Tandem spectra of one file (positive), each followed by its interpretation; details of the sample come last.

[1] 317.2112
large: 95.086 [C7H11+] 105.070 [C8H9+] 109.101 [C8H13+] 119.086 [C9H11+] 129.018 131.086 143.086 [C11H11+] 145.101 157.101 [C12H13+] 171.117 [C13H15+] 197.133 [C15H17+] 281.190 [C20H25O+] 299.200 [C20H27O2+] 317.210 [precursor]
medium: 81.070 [C6H9+] 93.070 [C7H9+] 95.049 [C6H7O+] 101.060 [C5H9O2+] 107.086 [C8H11+] 121.101 [C9H13+] 133.101 [C10H13+] 143.034 147.117 [C11H15+] 155.086 [C12H11+] 159.117 [C12H15+] 161.096 [C11H13O+] 169.101 [C13H13+] 183.117 [C14H15+] 185.133 [C14H17+] 189.128 [C13H17O+] 211.148 [C16H19+] 217.123 [C14H17O2+] 221.081 235.131 253.195 [C19H25+] 271.205 [C19H27O+]
Interpretation: Composition C20H29O3+; not identified further. Estimated probability 1.00. Observed at 443 s.

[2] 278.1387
large: 101.060 [C5H9O2+] 105.070 [C8H9+] 186.092 [C12H12NO+]
medium: 129.055 [C6H9O3+] 137.060 [C8H9O2+] 169.086 [C9H13O3+] 218.118 [C13H16NO2+] 229.107 246.114 278.140 [precursor]
small: 79.054 81.070 91.054 93.070 107.086 109.065 115.076 122.097 127.076 129.018 [C5H5O4+] 130.022 141.091 143.034 144.037 151.075 155.070 165.055 179.071 185.082 197.081 [C10H13O4+] 200.152 201.112 215.092 260.131 260.172 261.149
Interpretation: Composition C15H20NO4+; not identified further. Estimated probability 0.99. Observed at 444 s.

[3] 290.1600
large: 181.086 [C10H13O3+] 209.081 [C11H13O4+]
medium: 93.070 [C7H9+] 121.065 [C8H9O+] 149.060 [C9H9O2+] 163.075 [C10H11O2+] 167.070 241.107 [C12H17O5+] 273.133 [C13H21O6+]
small: 79.054 91.054 105.070 107.049 107.086 135.080 139.075 153.091 177.055 195.102 198.136 212.152 213.112 223.097 223.132 227.091 230.162 258.157 259.117
Interpretation: Ion C13H24NO6+, likely [M+NH4]+ of C13H20O6; structure open. Estimated probability 0.99. Observed at 444 s.
Ranked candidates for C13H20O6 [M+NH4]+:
trimethyl hept-4-ene-1,1,7-tricarboxylate, COC(=O)CCC=CCCC(C(=O)OC)C(=O)OC (0.11)
C=C(C(=O)OC)C(CCCCC(=O)OC)C(=O)OC (in silico) (0.03)
other (0.86)

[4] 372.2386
large: 143.086 [C11H11+] 209.133 [C16H17+] 227.143 [C16H19O+] 255.138 [C17H19O2+] 273.148 [C17H21O3+] 287.164 [C18H23O3+] 305.174 [C18H25O4+]
medium: 115.075 [C6H11O2+] 119.086 [C9H11+] 131.086 145.101 147.080 [C10H11O+] 157.101 [C12H13+] 159.081 [C11H11O+] 181.101 [C14H13+] 183.117 [C14H15+] 185.096 [C13H13O+] 185.132 [C14H17+] 195.117 [C15H15+] 199.148 [C15H19+] 213.127 237.127 245.154 [C16H21O2+] 259.169 [C17H23O2+] 269.153 [C18H21O2+] 354.207
small: 81.070 105.070 [C8H9+] 161.096 [C11H13O+] 167.085 169.101 [C13H13+] 171.081 171.117 173.096 199.112 219.117
Interpretation: Ion C19H34NO6+, likely [M+NH4]+ of C19H30O6; structure open. Estimated probability 0.97. Observed at 445 s.

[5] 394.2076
large: 87.044 [C4H7O2+] 101.060 [C5H9O2+] 119.070 [C5H11O3+] 155.070 [C8H11O3+] 173.081 [C8H13O4+] 205.107 [C9H17O5+]
medium: 109.101 [C8H13+] 187.097 [C9H15O4+] 241.107 255.174 259.118 [C12H19O6+] 291.144 [C13H23O7+]
small: 105.055 191.091 211.149 253.159 271.169 273.133 281.153 299.164 362.270 377.182
Interpretation: Ion C17H32NO9+, likely [M+NH4]+ of C17H28O9; structure open. Estimated probability 0.99. Observed at 449 s.

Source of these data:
Source given for the study: environmental samples
MS platform: Q Exactive
Study design: Untargeted LC-MS/MS of solid-phase extracted dissolved organic matter from coral reef waters around Moorea. Samples include reef and mesocosm incubation waters with corals and algae, plus process blanks.
Setting: coral reef, Moorea
Material: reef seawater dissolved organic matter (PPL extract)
Extract: solid-phase extraction (PPL)
Title: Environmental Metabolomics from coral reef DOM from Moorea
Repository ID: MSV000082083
